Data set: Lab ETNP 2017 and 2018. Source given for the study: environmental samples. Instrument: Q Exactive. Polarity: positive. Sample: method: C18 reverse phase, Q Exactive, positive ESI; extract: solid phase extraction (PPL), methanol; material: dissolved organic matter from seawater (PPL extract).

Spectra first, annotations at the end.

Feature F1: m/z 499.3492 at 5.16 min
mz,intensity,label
81.0700,10,C6H9+
95.0492,11,C6H7O+
97.0648,12,C6H9O+
100.1120,14,C6H14N+
109.0648,12,C7H9O+
111.0440,14,C6H7O2+
114.0914,100,C6H12NO+
121.0648,11,C8H9O+
128.0708,15,C6H10NO2+
153.0547,12,C8H9O3+
159.0806,10,C11H11O+
182.1536,21,C11H20NO+
201.0911,11,C13H13O2+
210.1490,88,C12H20NO2+
224.1277,12,C12H18NO3+
227.1759,12,C12H23N2O2+
228.1597,10,C12H22NO3+
241.1552,29,C12H21N2O3+
242.1750,16,C13H24NO3+
337.2120,17,C18H29N2O4+
343.1188,12,
369.2396,26,C19H33N2O5+
449.1473,10,
463.1631,11,
464.1540,14,
467.1624,11,
467.3234,12,C24H43N4O5+ (CH4O lost)
499.3508,65,C25H47N4O6+ (precursor)
Feature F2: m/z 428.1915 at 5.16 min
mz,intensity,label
213.0917,21,C14H13O2+
227.1073,28,C15H15O2+
241.1227,24,
245.1170,24,C15H17O3+
255.1018,26,
259.1329,20,C16H19O3+
269.1172,29,C17H17O3+
273.1122,32,
287.1275,37,C17H19O4+
297.1118,29,C18H17O4+
301.1064,25,C17H17O5+
301.1433,23,C18H21O4+
315.1225,50,C18H19O5+
319.1178,25,C17H19O6+
329.1382,32,C19H21O5+ (CH9NO4 lost)
333.0960,22,C17H17O7+ (C3H13NO2 lost)
333.1334,42,C18H21O6+ (C2H9NO3 lost)
343.1180,25,C19H19O6+ (CH11NO3 lost)
347.1123,20,C18H19O7+ (C2H11NO2 lost)
347.1494,43,C19H23O6+ (CH7NO3 lost)
361.1287,33,C19H21O7+ (CH9NO2 lost)
365.1227,22,C18H21O8+ (C2H9NO lost)
365.1597,28,C19H25O7+ (CH5NO2 lost)
375.1443,51,C20H23O7+ (2 H2O + NH3 lost)
379.1414,28,
393.1162,26,
393.1547,100,C20H25O8+ (H2O + NH3 lost)
411.1692,53,
Feature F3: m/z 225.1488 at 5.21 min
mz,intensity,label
85.0285,96,C4H5O2+
95.0855,10,C7H11+
99.0441,25,C5H7O2+
105.0699,7,C8H9+
107.0855,17,C8H11+
109.0648,12,C7H9O+
109.1012,7,C8H13+
119.0855,9,C9H11+
121.1012,13,C9H13+
123.0805,24,C8H11O+
123.1168,63,C9H15+
125.0960,8,C8H13O+
137.0598,7,C8H9O2+ (C5H12O lost)
137.0961,8,C9H13O+ (C4H8O2 lost)
139.1117,7,C9H15O+ (C4H6O2 lost)
147.0805,9,C10H11O+ (C3H10O2 lost)
149.0962,10,C10H13O+ (C3H8O2 lost)
151.0754,19,C9H11O2+ (C4H10O lost)
161.0961,7,C11H13O+ (C2H8O2 lost)
165.0547,7,
165.0911,14,C10H13O2+ (C3H8O lost)
167.1067,16,C10H15O2+ (C3H6O lost)
179.1067,11,C11H15O2+ (C2H6O lost)
183.1379,11,C11H19O2+ (C2H2O lost)
193.0857,7,
207.1038,13,
207.1380,100,C13H19O2+ (H2O lost)
225.1481,33,C13H21O3+ (precursor)
Feature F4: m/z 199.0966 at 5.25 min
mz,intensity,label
91.0542,3,
93.0699,21,C7H9+
95.0855,12,C7H11+
97.0648,4,
105.0699,5,C8H9+ (C2H6O4 lost)
111.0441,3,
111.0804,18,C7H11O+ (C3H4O3 lost)
121.0648,47,C8H9O+ (C2H6O3 lost)
123.0804,21,C8H11O+ (C2H4O3 lost)
125.0596,3,
139.0753,100,C8H11O2+ (C2H4O2 lost)
149.0598,16,C9H9O2+ (CH6O2 lost)
167.0703,57,C9H11O3+ (CH4O lost)
185.0809,37,C9H13O4+ (CH2 lost)
Feature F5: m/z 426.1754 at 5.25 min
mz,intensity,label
227.1072,31,C15H15O2+
241.1227,27,C16H17O2+
243.1013,26,C15H15O3+
257.1169,30,C16H17O3+
271.0964,26,
285.1114,42,C17H17O4+
299.1273,36,C18H19O4+
303.1225,33,C17H19O5+
313.1066,42,C18H17O5+
313.1431,32,C19H21O4+
317.1380,26,C18H21O5+
327.1220,28,C19H19O5+ (CH9NO4 lost)
327.1589,26,
331.1175,54,C18H19O6+ (C2H9NO3 lost)
331.1544,29,C19H23O5+ (CH5NO4 lost)
345.1334,60,C19H21O6+ (CH7NO3 lost)
345.1705,31,
349.1287,33,C18H21O7+ (C2H7NO2 lost)
359.1128,36,C19H19O7+ (CH9NO2 lost)
363.1441,61,C19H23O7+ (CH5NO2 lost)
373.1271,45,C20H21O7+ (2 H2O + NH3 lost)
373.1653,47,
376.1398,26,C19H22NO7+ (CH6O2 lost)
377.1217,40,C19H21O8+ (CH7NO lost)
391.1379,100,C20H23O8+ (H2O + NH3 lost)
391.1771,64,
394.1505,37,C19H24NO8+ (CH4O lost)
409.1454,79,

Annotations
F1 (499.3492): Likely formula C25H46N4O6 ([M+H]+, ion C25H47N4O6+). Estimated probability 0.91.
F2 (428.1915): Likely formula C20H26O9 ([M+NH4]+, ion C20H30NO9+). Estimated probability 0.97.
F3 (225.1488): Ion formula C13H21O3+; adduct and structure open. Estimated probability 1.00.
F4 (199.0966): Likely formula C10H14O4 ([M+H]+, ion C10H15O4+).
F5 (426.1754): Ion formula C20H28NO9+; adduct and structure open.
